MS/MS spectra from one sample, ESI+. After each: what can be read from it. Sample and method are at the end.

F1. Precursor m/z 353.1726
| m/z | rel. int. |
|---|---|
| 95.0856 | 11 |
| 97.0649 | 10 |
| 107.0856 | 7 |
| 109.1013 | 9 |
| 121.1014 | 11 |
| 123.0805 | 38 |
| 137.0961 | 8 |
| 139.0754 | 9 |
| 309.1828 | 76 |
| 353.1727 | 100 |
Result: Ion C20H26NaO4+, likely [M+Na]+ of C20H26O4; structure open. Estimated probability 0.94. Elutes at 486 s.
Peaks: m/z 353.1727 C20H26NaO4+ (precursor) | m/z 309.1828 C19H26NaO2+ (loss of CO2) | m/z 139.0754 C8H11O2+ | m/z 109.1013 C8H13+ | m/z 107.0856 C8H11+ | m/z 97.0649 C6H9O+ | m/z 95.0856 C7H11+

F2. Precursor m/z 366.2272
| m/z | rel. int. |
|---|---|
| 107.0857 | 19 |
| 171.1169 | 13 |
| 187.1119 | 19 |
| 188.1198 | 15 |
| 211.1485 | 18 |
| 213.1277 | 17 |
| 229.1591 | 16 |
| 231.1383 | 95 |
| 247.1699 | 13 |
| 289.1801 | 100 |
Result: Ion C20H32NO5+, likely [M+NH4]+ of C20H28O5; structure open. Estimated probability 0.96. Elutes at 487 s.
Peaks: m/z 289.1801 C18H25O3+ (loss of C2H7NO2) | m/z 247.1699 C16H23O2+ (loss of C4H9NO3) | m/z 231.1383 C15H19O2+ (loss of C5H13NO3) | m/z 229.1591 C16H21O+ (loss of C4H11NO4) | m/z 188.1198 C13H16O+• | m/z 187.1119 C13H15O+ (loss of C7H17NO4) | m/z 171.1169 C13H15+ (loss of C7H17NO5) | m/z 107.0857 C8H11+

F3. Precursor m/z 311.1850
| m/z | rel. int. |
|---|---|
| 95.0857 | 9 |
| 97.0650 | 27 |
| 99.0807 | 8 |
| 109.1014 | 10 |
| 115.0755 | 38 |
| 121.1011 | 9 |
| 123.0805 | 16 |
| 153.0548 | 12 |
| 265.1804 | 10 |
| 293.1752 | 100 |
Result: Ion formula probably C17H27O5+. Estimated probability 0.81. Elutes at 487 s.
Peaks: m/z 293.1752 C17H25O4+ (loss of H2O) | m/z 265.1804 C16H25O3+ (loss of CH2O2) | m/z 153.0548 C8H9O3+ (loss of C9H18O2) | m/z 115.0755 C6H11O2+ (loss of C11H16O3) | m/z 109.1014 C8H13+ | m/z 99.0807 C6H11O+ | m/z 97.0650 C6H9O+ | m/z 95.0857 C7H11+

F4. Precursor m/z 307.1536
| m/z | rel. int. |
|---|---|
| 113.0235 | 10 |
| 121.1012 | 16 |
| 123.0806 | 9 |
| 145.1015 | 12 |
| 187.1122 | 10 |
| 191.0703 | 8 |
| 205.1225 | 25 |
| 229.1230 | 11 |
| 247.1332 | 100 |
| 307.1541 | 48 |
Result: Ion formula C17H23O5+; adduct and structure open. Estimated probability 1.00. Elutes at 489 s.
Peaks: m/z 307.1541 C17H23O5+ (precursor) | m/z 247.1332 C15H19O3+ (loss of C2H4O2) | m/z 229.1230 C15H17O2+ (loss of C2H6O3) | m/z 205.1225 C13H17O2+ (loss of C4H6O3) | m/z 191.0703 C11H11O3+ (loss of C6H12O2) | m/z 187.1122 C13H15O+ (loss of C4H8O4) | m/z 145.1015 C11H13+ (loss of C6H10O5) | m/z 113.0235 C5H5O3+ (loss of C12H18O2)

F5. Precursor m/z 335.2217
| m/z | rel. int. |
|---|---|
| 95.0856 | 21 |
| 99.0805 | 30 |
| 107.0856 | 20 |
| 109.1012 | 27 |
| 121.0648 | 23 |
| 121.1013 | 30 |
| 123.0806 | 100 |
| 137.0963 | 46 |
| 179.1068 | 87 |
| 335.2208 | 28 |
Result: Ion formula C20H31O4+; adduct and structure open. Estimated probability 1.00. Elutes at 490 s.
Peaks: m/z 335.2208 C20H31O4+ (precursor) | m/z 179.1068 C11H15O2+ (loss of C9H16O2) | m/z 121.0648 C8H9O+ | m/z 109.1012 C8H13+ | m/z 107.0856 C8H11+ | m/z 99.0805 C6H11O+ | m/z 95.0856 C7H11+

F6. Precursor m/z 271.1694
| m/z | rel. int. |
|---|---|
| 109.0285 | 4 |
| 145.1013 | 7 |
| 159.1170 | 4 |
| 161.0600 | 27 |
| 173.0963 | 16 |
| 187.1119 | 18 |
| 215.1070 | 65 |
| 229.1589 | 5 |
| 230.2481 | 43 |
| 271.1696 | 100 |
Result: Ion formula C18H23O2+; adduct and structure open. Estimated probability 1.00. Elutes at 490 s.
Peaks: m/z 271.1696 C18H23O2+ (precursor) | m/z 229.1589 C16H21O+ (loss of C2H2O) | m/z 215.1070 C14H15O2+ (loss of C4H8) | m/z 187.1119 C13H15O+ (loss of C5H8O) | m/z 173.0963 C12H13O+ (loss of C6H10O) | m/z 161.0600 C10H9O2+ (loss of C8H14) | m/z 145.1013 C11H13+ (loss of C7H10O2) | m/z 109.0285 C6H5O2+ (loss of C12H18)

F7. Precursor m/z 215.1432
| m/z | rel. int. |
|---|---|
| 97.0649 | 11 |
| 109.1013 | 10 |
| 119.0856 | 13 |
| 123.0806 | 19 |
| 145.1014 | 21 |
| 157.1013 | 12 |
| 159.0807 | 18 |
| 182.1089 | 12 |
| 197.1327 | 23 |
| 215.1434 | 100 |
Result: Ion formula C15H19O+; adduct and structure open. Likely class: Prenol lipids. Estimated probability 1.00. Elutes at 493 s.
Peaks: m/z 215.1434 C15H19O+ (precursor) | m/z 197.1327 C15H17+ (loss of H2O) | m/z 182.1089 C14H14+• | m/z 159.0807 C11H11O+ (loss of C4H8) | m/z 157.1013 C12H13+ (loss of C3H6O) | m/z 145.1014 C11H13+ (loss of C4H6O) | m/z 119.0856 C9H11+ (loss of C6H8O) | m/z 109.1013 C8H13+ (loss of C7H6O) | m/z 97.0649 C6H9O+ (loss of C9H10)

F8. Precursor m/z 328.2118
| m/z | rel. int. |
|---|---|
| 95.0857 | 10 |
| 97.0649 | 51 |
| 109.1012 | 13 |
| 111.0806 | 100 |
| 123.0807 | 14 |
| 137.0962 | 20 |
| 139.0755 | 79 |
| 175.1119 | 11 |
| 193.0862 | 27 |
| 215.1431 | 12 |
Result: Ion C17H30NO5+, likely [M+NH4]+ of C17H26O5; structure open. Estimated probability 0.95. Elutes at 494 s.
Peaks: m/z 215.1431 C15H19O+ (loss of C2H11NO4) | m/z 175.1119 C12H15O+ (loss of C5H15NO4) | m/z 139.0755 C8H11O2+ (loss of C9H19NO3) | m/z 111.0806 C7H11O+ | m/z 109.1012 C8H13+ | m/z 97.0649 C6H9O+ | m/z 95.0857 C7H11+

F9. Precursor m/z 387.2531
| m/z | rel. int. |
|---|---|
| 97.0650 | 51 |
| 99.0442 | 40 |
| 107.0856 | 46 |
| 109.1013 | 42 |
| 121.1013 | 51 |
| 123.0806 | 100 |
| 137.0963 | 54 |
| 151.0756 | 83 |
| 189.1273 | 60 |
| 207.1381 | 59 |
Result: Ion formula C24H35O4+; adduct and structure open. Estimated probability 0.99. Elutes at 495 s.
Peaks: m/z 207.1381 C13H19O2+ (loss of C11H16O2) | m/z 189.1273 C13H17O+ (loss of C11H18O3) | m/z 151.0756 C9H11O2+ | m/z 109.1013 C8H13+ | m/z 107.0856 C8H11+ | m/z 99.0442 C5H7O2+ | m/z 97.0650 C6H9O+

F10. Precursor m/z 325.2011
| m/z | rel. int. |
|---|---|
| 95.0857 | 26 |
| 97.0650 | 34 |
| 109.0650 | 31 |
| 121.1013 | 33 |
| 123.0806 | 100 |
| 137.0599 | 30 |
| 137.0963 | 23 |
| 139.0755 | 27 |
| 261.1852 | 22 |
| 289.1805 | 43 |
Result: Ion formula probably C18H29O5+. Estimated probability 0.76. Elutes at 496 s.
Peaks: m/z 289.1805 C18H25O3+ (loss of 2 H2O) | m/z 261.1852 C17H25O2+ (loss of CH2O2 + H2O) | m/z 139.0755 C8H11O2+ (loss of C10H18O3) | m/z 137.0599 C8H9O2+ (loss of C10H20O3) | m/z 109.0650 C7H9O+ | m/z 97.0650 C6H9O+ | m/z 95.0857 C7H11+

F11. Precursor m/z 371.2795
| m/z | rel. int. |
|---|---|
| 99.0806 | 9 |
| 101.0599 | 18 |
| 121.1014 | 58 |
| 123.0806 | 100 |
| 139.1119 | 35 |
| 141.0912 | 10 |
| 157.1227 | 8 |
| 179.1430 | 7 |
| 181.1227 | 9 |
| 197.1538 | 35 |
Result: Ion formula probably C21H39O5+. Estimated probability 0.79. Elutes at 496 s.
Peaks: m/z 197.1538 C12H21O2+ (loss of C9H18O3) | m/z 181.1227 C11H17O2+ (loss of C10H22O3) | m/z 179.1430 C12H19O+ (loss of C9H20O4) | m/z 157.1227 C9H17O2+ | m/z 141.0912 C8H13O2+ | m/z 139.1119 C9H15O+ | m/z 101.0599 C5H9O2+ | m/z 99.0806 C6H11O+

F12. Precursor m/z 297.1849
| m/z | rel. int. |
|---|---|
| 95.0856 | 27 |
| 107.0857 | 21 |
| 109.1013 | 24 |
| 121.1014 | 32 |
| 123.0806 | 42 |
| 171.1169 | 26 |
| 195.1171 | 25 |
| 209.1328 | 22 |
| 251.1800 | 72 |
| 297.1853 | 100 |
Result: Ion formula C20H25O2+; adduct and structure open. Estimated probability 1.00. Elutes at 497 s.
Peaks: m/z 297.1853 C20H25O2+ (precursor) | m/z 251.1800 C19H23+ (loss of CH2O2) | m/z 209.1328 C16H17+ (loss of C4H8O2) | m/z 195.1171 C15H15+ (loss of C5H10O2) | m/z 171.1169 C13H15+ (loss of C7H10O2) | m/z 109.1013 C8H13+ (loss of C12H12O2) | m/z 107.0857 C8H11+ (loss of C12H14O2) | m/z 95.0856 C7H11+

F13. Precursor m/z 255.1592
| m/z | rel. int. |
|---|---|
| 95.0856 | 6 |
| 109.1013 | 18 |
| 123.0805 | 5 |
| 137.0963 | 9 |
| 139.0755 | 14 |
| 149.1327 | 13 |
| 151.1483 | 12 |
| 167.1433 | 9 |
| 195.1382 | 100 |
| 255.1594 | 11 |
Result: Ion formula C14H23O4+; adduct and structure open. Estimated probability 0.99. Elutes at 500 s.
Peaks: m/z 255.1594 C14H23O4+ (precursor) | m/z 195.1382 C12H19O2+ (loss of C2H4O2) | m/z 167.1433 C11H19O+ (loss of C3H4O3) | m/z 151.1483 C11H19+ (loss of C3H4O4) | m/z 149.1327 C11H17+ (loss of C3H6O4) | m/z 139.0755 C8H11O2+ (loss of C6H12O2) | m/z 109.1013 C8H13+ (loss of C6H10O4) | m/z 95.0856 C7H11+ (loss of C7H12O4)

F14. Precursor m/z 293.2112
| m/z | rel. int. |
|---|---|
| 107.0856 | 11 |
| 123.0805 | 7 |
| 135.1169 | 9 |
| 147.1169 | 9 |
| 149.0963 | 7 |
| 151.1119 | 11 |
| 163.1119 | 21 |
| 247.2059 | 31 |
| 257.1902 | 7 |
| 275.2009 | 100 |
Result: Ion formula C18H29O3+; adduct and structure open. Estimated probability 1.00. Elutes at 500 s.
Peaks: m/z 275.2009 C18H27O2+ (loss of H2O) | m/z 257.1902 C18H25O+ (loss of 2 H2O) | m/z 247.2059 C17H27O+ (loss of CH2O2) | m/z 163.1119 C11H15O+ (loss of C7H14O2) | m/z 151.1119 C10H15O+ (loss of C8H14O2) | m/z 149.0963 C10H13O+ (loss of C8H16O2) | m/z 147.1169 C11H15+ (loss of C7H14O3) | m/z 135.1169 C10H15+ (loss of C8H14O3) | m/z 107.0856 C8H11+ (loss of C10H18O3)

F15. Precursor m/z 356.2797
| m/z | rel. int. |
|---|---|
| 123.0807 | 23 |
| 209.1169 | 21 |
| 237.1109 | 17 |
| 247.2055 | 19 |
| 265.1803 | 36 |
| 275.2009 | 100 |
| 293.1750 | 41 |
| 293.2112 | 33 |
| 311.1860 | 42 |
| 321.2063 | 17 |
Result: Ion C20H38NO4+, likely [M+NH4]+ of C20H34O4; structure open. Estimated probability 0.94. Elutes at 502 s.
Peaks: m/z 293.2112 C18H29O3+ (loss of C2H9NO) | m/z 275.2009 C18H27O2+ (loss of C2H11NO2) | m/z 247.2055 C17H27O+ (loss of C3H11NO3)

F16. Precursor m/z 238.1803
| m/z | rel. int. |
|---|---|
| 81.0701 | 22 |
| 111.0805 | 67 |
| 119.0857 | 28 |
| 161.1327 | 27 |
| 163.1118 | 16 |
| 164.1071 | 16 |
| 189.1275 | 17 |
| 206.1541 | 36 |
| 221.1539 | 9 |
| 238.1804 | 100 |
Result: Ion formula C14H24NO2+; adduct and structure open. Estimated probability 0.95. Elutes at 503 s.
Peaks: m/z 238.1804 C14H24NO2+ (precursor) | m/z 221.1539 C14H21O2+ (loss of NH3) | m/z 206.1541 C13H20NO+ (loss of CH4O) | m/z 189.1275 C13H17O+ (loss of CH7NO) | m/z 164.1071 C10H14NO+ (loss of C4H10O) | m/z 163.1118 C11H15O+ (loss of C3H9NO) | m/z 161.1327 C12H17+ (loss of C2H7NO2) | m/z 119.0857 C9H11+ (loss of C5H13NO2) | m/z 111.0805 C7H11O+ (loss of C7H13NO) | m/z 81.0701 C6H9+ (loss of C8H15NO2)

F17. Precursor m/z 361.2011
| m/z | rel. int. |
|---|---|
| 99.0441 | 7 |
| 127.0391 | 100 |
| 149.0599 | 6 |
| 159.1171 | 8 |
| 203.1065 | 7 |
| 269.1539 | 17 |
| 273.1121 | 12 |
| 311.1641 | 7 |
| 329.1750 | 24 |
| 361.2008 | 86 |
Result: Ion formula C21H29O5+; adduct and structure open. Estimated probability 1.00. Elutes at 503 s.
Peaks: m/z 361.2008 C21H29O5+ (precursor) | m/z 329.1750 C20H25O4+ (loss of CH4O) | m/z 311.1641 C20H23O3+ (loss of CH6O2) | m/z 273.1121 C16H17O4+ (loss of C5H12O) | m/z 269.1539 C18H21O2+ (loss of C3H8O3) | m/z 203.1065 C13H15O2+ (loss of C8H14O3) | m/z 149.0599 C9H9O2+ | m/z 127.0391 C6H7O3+ | m/z 99.0441 C5H7O2+

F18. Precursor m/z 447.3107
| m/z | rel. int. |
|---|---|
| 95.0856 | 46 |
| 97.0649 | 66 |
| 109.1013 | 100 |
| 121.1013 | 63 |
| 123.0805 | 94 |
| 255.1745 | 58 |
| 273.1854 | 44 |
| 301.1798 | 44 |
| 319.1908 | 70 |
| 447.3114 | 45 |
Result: Ion formula C27H43O5+; adduct and structure open. Estimated probability 0.96. Elutes at 504 s.
Peaks: m/z 447.3114 C27H43O5+ (precursor) | m/z 319.1908 C19H27O4+ (loss of C8H16O) | m/z 301.1798 C19H25O3+ (loss of C8H18O2) | m/z 273.1854 C18H25O2+ (loss of C9H18O3) | m/z 255.1745 C18H23O+ (loss of C9H20O4) | m/z 109.1013 C8H13+ | m/z 97.0649 C6H9O+ | m/z 95.0856 C7H11+

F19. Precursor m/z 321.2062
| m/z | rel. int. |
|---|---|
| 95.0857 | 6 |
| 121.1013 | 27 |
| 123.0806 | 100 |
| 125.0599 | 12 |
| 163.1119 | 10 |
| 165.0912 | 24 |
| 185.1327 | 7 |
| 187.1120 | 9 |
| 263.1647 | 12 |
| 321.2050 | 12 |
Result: Ion formula C19H29O4+; adduct and structure open. Estimated probability 1.00. Elutes at 505 s.
Peaks: m/z 321.2050 C19H29O4+ (precursor) | m/z 263.1647 C16H23O3+ (loss of C3H6O) | m/z 187.1120 C13H15O+ (loss of C6H14O3) | m/z 185.1327 C14H17+ (loss of C5H12O4) | m/z 165.0912 C10H13O2+ (loss of C9H16O2) | m/z 163.1119 C11H15O+ (loss of C8H14O3) | m/z 125.0599 C7H9O2+ (loss of C12H20O2) | m/z 95.0857 C7H11+

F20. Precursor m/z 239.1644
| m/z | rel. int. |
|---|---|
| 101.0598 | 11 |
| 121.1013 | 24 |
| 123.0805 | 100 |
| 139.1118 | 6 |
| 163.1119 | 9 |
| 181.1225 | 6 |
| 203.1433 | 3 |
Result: Ion C14H23O3+, likely [M+H]+ of C14H22O3; structure open. Estimated probability 0.85. Elutes at 505 s.
Peaks: m/z 181.1225 C11H17O2+ (loss of C3H6O) | m/z 163.1119 C11H15O+ (loss of C3H8O2) | m/z 139.1118 C9H15O+ (loss of C5H8O2) | m/z 101.0598 C5H9O2+ (loss of C9H14O)

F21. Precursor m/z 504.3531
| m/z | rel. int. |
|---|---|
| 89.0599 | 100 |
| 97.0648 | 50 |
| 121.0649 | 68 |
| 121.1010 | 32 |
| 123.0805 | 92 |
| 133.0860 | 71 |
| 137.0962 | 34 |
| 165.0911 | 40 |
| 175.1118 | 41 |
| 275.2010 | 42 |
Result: Ion formula probably C26H50NO8+. Estimated probability 0.81. Elutes at 505 s.
Peaks: m/z 275.2010 C18H27O2+ | m/z 175.1118 C12H15O+ | m/z 165.0911 C10H13O2+ | m/z 121.0649 C8H9O+ | m/z 97.0648 C6H9O+ | m/z 89.0599 C4H9O2+

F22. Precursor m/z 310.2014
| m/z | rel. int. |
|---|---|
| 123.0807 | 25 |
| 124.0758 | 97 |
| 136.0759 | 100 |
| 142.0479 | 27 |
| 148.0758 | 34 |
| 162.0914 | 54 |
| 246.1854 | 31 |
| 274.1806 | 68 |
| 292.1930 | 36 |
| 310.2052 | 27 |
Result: Ion formula probably C17H28NO4+. Estimated probability 0.77. Elutes at 507 s.
Peaks: m/z 310.2052 C17H28NO4+ (precursor) | m/z 274.1806 C17H24NO2+ (loss of 2 H2O) | m/z 246.1854 C16H24NO+ (loss of CH2O2 + H2O) | m/z 162.0914 C10H12NO+ (loss of C7H16O3) | m/z 148.0758 C9H10NO+ (loss of C8H18O3) | m/z 136.0759 C8H10NO+ (loss of C9H18O3) | m/z 124.0758 C7H10NO+ (loss of C10H18O3)

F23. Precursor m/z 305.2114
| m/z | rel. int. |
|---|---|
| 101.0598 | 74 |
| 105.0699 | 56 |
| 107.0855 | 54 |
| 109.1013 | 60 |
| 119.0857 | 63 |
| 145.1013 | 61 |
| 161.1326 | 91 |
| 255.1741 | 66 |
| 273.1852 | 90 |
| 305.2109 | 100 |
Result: Ion formula C19H29O3+; adduct and structure open. Estimated probability 1.00. Elutes at 508 s.
Peaks: m/z 305.2109 C19H29O3+ (precursor) | m/z 273.1852 C18H25O2+ (loss of CH4O) | m/z 255.1741 C18H23O+ (loss of CH6O2) | m/z 161.1326 C12H17+ (loss of C7H12O3) | m/z 145.1013 C11H13+ (loss of C8H16O3) | m/z 119.0857 C9H11+ (loss of C10H18O3) | m/z 109.1013 C8H13+ (loss of C11H16O3) | m/z 107.0855 C8H11+ (loss of C11H18O3) | m/z 105.0699 C8H9+ | m/z 101.0598 C5H9O2+

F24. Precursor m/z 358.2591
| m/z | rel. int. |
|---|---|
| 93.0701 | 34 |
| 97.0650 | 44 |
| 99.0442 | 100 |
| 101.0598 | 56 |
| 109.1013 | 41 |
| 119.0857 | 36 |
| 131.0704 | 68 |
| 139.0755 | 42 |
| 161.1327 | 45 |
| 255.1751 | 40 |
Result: Ion formula C19H36NO5+; adduct and structure open. Estimated probability 0.99. Elutes at 508 s.
Peaks: m/z 255.1751 C18H23O+ (loss of CH13NO4) | m/z 161.1327 C12H17+ (loss of C7H19NO5) | m/z 139.0755 C8H11O2+ | m/z 131.0704 C6H11O3+ | m/z 119.0857 C9H11+ | m/z 109.1013 C8H13+ | m/z 101.0598 C5H9O2+ | m/z 99.0442 C5H7O2+ | m/z 97.0650 C6H9O+ | m/z 93.0701 C7H9+

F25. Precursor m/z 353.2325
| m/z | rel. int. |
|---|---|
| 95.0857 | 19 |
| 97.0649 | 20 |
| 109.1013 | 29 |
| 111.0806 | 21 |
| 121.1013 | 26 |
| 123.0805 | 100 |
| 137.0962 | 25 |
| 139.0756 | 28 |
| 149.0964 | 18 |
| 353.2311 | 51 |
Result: Ion formula C20H33O5+; adduct and structure open. Estimated probability 1.00. Elutes at 509 s.
Peaks: m/z 353.2311 C20H33O5+ (precursor) | m/z 149.0964 C10H13O+ | m/z 139.0756 C8H11O2+ | m/z 111.0806 C7H11O+ | m/z 109.1013 C8H13+ | m/z 97.0649 C6H9O+ | m/z 95.0857 C7H11+

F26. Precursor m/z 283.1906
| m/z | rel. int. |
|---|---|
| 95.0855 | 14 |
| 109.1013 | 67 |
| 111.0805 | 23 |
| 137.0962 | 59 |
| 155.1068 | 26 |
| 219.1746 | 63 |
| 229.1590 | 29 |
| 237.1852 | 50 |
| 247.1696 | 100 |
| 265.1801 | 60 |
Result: Ion formula C16H27O4+; adduct and structure open. Estimated probability 0.99. Elutes at 511 s.
Peaks: m/z 265.1801 C16H25O3+ (loss of H2O) | m/z 247.1696 C16H23O2+ (loss of 2 H2O) | m/z 237.1852 C15H25O2+ (loss of CH2O2) | m/z 229.1590 C16H21O+ (loss of 3 H2O) | m/z 219.1746 C15H23O+ (loss of CH2O2 + H2O) | m/z 155.1068 C9H15O2+ (loss of C7H12O2) | m/z 111.0805 C7H11O+ (loss of C9H16O3) | m/z 109.1013 C8H13+ (loss of C8H14O4) | m/z 95.0855 C7H11+ (loss of C9H16O4)

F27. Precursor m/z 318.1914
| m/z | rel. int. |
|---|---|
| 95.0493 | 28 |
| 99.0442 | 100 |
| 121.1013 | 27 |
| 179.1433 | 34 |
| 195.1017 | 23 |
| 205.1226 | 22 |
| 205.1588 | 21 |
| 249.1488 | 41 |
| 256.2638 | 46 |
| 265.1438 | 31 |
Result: Ion formula C15H28NO6+; adduct and structure open. Another ion of the same compound would help confirm this. Estimated probability 0.92. Elutes at 511 s.
Peaks: m/z 265.1438 C15H21O4+ (loss of 2 H2O + NH3) | m/z 205.1588 C14H21O+ (loss of CH7NO5) | m/z 205.1226 C13H17O2+ (loss of C2H11NO4) | m/z 179.1433 C12H19O+ (loss of C3H9NO5) | m/z 99.0442 C5H7O2+ | m/z 95.0493 C6H7O+

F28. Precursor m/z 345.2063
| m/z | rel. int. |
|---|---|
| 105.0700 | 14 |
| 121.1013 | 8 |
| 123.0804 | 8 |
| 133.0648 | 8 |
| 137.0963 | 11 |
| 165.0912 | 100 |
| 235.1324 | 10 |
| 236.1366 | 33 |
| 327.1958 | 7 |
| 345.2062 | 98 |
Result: Ion formula C21H29O4+; adduct and structure open. Estimated probability 1.00. Elutes at 512 s.
Peaks: m/z 345.2062 C21H29O4+ (precursor) | m/z 327.1958 C21H27O3+ (loss of H2O) | m/z 235.1324 C14H19O3+ (loss of C7H10O) | m/z 165.0912 C10H13O2+ (loss of C11H16O2) | m/z 133.0648 C9H9O+ | m/z 105.0700 C8H9+

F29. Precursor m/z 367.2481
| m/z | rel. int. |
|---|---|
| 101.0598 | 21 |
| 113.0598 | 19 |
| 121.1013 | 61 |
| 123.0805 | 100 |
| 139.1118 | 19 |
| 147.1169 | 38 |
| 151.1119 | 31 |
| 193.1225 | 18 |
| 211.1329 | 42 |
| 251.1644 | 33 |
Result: Ion formula C21H35O5+; adduct and structure open. Estimated probability 1.00. Elutes at 513 s.
Peaks: m/z 251.1644 C15H23O3+ (loss of C6H12O2) | m/z 211.1329 C12H19O3+ (loss of C9H16O2) | m/z 193.1225 C12H17O2+ (loss of C9H18O3) | m/z 151.1119 C10H15O+ | m/z 147.1169 C11H15+ | m/z 139.1118 C9H15O+ | m/z 113.0598 C6H9O2+ | m/z 101.0598 C5H9O2+

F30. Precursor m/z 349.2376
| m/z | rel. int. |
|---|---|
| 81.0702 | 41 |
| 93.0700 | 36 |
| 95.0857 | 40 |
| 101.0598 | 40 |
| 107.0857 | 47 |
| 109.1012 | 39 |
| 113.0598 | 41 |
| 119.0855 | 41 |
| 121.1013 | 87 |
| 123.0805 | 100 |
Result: Ion formula C21H33O4+; adduct and structure open. Estimated probability 0.99. Elutes at 514 s.
Peaks: m/z 119.0855 C9H11+ | m/z 113.0598 C6H9O2+ | m/z 109.1012 C8H13+ | m/z 107.0857 C8H11+ | m/z 101.0598 C5H9O2+ | m/z 95.0857 C7H11+ | m/z 93.0700 C7H9+ | m/z 81.0702 C6H9+

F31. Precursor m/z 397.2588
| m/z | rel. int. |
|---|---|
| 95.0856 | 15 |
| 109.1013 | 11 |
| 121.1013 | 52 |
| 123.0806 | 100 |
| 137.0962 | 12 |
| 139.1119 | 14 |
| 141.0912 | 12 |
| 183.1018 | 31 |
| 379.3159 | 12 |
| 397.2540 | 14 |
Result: Ion formula C22H37O6+; adduct and structure open. Estimated probability 0.99. Elutes at 516 s.
Peaks: m/z 183.1018 C10H15O3+ | m/z 141.0912 C8H13O2+ | m/z 139.1119 C9H15O+ | m/z 109.1013 C8H13+ | m/z 95.0856 C7H11+

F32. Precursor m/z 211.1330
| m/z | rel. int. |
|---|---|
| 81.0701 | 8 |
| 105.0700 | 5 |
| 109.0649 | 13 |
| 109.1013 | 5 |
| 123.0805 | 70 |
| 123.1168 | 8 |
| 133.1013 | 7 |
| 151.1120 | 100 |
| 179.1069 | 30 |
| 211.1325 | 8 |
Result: Ion formula C12H19O3+; adduct and structure open. Estimated probability 1.00. Elutes at 517 s.
Peaks: m/z 211.1325 C12H19O3+ (precursor) | m/z 179.1069 C11H15O2+ (loss of CH4O) | m/z 151.1120 C10H15O+ (loss of C2H4O2) | m/z 123.1168 C9H15+ (loss of C3H4O3) | m/z 109.1013 C8H13+ (loss of C4H6O3) | m/z 109.0649 C7H9O+ (loss of C5H10O2) | m/z 105.0700 C8H9+ (loss of C4H10O3) | m/z 81.0701 C6H9+ (loss of C6H10O3)

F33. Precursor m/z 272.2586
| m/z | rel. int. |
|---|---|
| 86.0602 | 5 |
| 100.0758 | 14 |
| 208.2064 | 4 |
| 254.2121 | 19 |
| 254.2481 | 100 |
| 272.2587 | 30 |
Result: Ion C16H34NO2+, likely [M+H]+ of C16H33NO2; structure open. Estimated probability 0.88. Elutes at 518 s.
Peaks: m/z 272.2587 C16H34NO2+ (precursor) | m/z 254.2481 C16H32NO+ (loss of H2O) | m/z 208.2064 C14H26N+ (loss of C2H8O2) | m/z 100.0758 C5H10NO+ (loss of C11H24O) | m/z 86.0602 C4H8NO+ (loss of C12H26O)

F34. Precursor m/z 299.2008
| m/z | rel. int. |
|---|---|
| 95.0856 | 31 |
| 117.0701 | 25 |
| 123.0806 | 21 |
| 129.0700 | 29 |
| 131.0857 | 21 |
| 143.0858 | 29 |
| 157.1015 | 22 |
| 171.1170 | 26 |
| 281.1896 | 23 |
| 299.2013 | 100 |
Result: Ion formula C20H27O2+; adduct and structure open. Estimated probability 1.00. Elutes at 519 s.
Peaks: m/z 299.2013 C20H27O2+ (precursor) | m/z 281.1896 C20H25O+ (loss of H2O) | m/z 171.1170 C13H15+ (loss of C7H12O2) | m/z 157.1015 C12H13+ (loss of C8H14O2) | m/z 143.0858 C11H11+ (loss of C9H16O2) | m/z 131.0857 C10H11+ (loss of C10H16O2) | m/z 129.0700 C10H9+ (loss of C10H18O2) | m/z 117.0701 C9H9+ (loss of C11H18O2) | m/z 95.0856 C7H11+

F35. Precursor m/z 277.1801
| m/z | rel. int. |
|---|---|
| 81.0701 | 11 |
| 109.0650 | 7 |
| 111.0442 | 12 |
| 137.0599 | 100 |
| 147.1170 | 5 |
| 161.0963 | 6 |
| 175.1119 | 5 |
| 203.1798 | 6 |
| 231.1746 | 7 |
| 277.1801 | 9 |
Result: Ion formula C17H25O3+; adduct and structure open. Estimated probability 1.00. Elutes at 522 s.
Peaks: m/z 277.1801 C17H25O3+ (precursor) | m/z 231.1746 C16H23O+ (loss of CH2O2) | m/z 203.1798 C15H23+ (loss of C2H2O3) | m/z 175.1119 C12H15O+ (loss of C5H10O2) | m/z 161.0963 C11H13O+ (loss of C6H12O2) | m/z 147.1170 C11H15+ (loss of C6H10O3) | m/z 137.0599 C8H9O2+ (loss of C9H16O) | m/z 111.0442 C6H7O2+ (loss of C11H18O) | m/z 109.0650 C7H9O+ (loss of C10H16O2) | m/z 81.0701 C6H9+ (loss of C11H16O3)

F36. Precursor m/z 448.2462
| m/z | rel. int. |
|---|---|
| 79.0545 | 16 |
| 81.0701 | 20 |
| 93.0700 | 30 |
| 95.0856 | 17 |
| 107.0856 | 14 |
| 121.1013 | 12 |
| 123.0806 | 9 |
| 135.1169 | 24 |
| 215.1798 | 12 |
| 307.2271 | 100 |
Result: lysophosphatidylethanolamine; LPE 16:3; C21H38NO7P; [M+H]+. Elutes at 523 s.
Peaks: m/z 307.2271 C19H31O3+ (loss of C2H8NO4P) | m/z 215.1798 C16H23+ | m/z 135.1169 C10H15+ | m/z 107.0856 C8H11+ | m/z 95.0856 C7H11+ | m/z 93.0700 C7H9+ | m/z 81.0701 C6H9+ | m/z 79.0545 C6H7+

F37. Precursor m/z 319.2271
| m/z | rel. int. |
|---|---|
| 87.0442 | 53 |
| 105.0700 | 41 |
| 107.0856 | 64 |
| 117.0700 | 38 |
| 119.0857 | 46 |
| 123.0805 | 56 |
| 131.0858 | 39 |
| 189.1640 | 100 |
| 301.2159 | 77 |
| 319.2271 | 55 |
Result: Ion formula C20H31O3+; adduct and structure open. Estimated probability 1.00. Elutes at 525 s.
Peaks: m/z 319.2271 C20H31O3+ (precursor) | m/z 301.2159 C20H29O2+ (loss of H2O) | m/z 189.1640 C14H21+ (loss of C6H10O3) | m/z 131.0858 C10H11+ (loss of C10H20O3) | m/z 119.0857 C9H11+ | m/z 117.0700 C9H9+ | m/z 107.0856 C8H11+ | m/z 105.0700 C8H9+ | m/z 87.0442 C4H7O2+
Possible structures for C20H32O4 [M+H-H2O]+ (probability): CCCCCC(O)C=CC1CCC(O)C1CC#CCCCC(=O)O (0.11) | none of these (0.89)

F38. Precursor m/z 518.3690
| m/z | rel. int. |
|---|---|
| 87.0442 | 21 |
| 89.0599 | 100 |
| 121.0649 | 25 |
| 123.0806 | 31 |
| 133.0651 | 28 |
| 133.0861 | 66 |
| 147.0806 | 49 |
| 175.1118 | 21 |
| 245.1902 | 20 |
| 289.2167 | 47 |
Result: Ion C27H52NO8+, likely [M+NH4]+ of C27H48O8; structure open. Estimated probability 0.95. Elutes at 529 s.
Peaks: m/z 245.1902 C17H25O+ | m/z 175.1118 C12H15O+ | m/z 147.0806 C10H11O+ | m/z 133.0651 C9H9O+ | m/z 121.0649 C8H9O+ | m/z 87.0442 C4H7O2+

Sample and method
Species: Pseudo-nitzschia cuspidata
MS platform: Q Exactive
Sample metadata: method: Q Exactive; treatment: jasmonic acid
Title: 220420 PcuspJA EnvMetabOrbi
Keywords: Ocean
MassIVE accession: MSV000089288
